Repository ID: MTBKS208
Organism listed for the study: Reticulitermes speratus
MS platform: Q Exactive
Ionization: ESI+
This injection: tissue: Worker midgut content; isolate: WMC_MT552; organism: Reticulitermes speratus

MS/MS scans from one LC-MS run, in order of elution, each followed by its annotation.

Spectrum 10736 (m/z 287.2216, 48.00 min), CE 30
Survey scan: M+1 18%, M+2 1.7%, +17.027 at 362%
111.118 100% "C8H15+";
69.071 57% "C5H9+";
112.121 8%;
55.055 3% "C4H7+"
What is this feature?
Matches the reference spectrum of 2,2,4-Trimethyl-1,3-pentadienol diisobutyrate. Formula C16H30O4, ion [M+H]+, structure CC(C)C(=O)OCC(C)(C)C(OC(=O)C(C)C)C(C)C. Compound class: Carboxylic acids and derivatives.

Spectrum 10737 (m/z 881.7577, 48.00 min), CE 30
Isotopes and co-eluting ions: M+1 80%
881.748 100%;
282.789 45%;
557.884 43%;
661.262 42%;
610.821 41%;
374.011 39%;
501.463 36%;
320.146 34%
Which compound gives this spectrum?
Not annotated.

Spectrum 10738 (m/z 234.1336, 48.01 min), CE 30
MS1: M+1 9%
217.107 100% "C10H17O5+ loss of NH3";
173.081 63% "C8H13O4+ loss of C2H7NO";
155.071 34% "C8H11O3+ loss of C2H9NO2";
111.045 14% "C6H7O2+";
101.060 13% "C5H9O2+";
218.110 13%;
129.055 10% "C6H9O3+";
199.097 8% "C10H15O4+ loss of H2O + NH3";
174.085 6%;
89.061 5% "C4H9O2+";
71.952 4%;
217.129 4%;
59.050 4%;
98.919 3%;
179.107 3%
Best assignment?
Ion formula C10H20NO5+; adduct and structure open. Confidence 1.00.
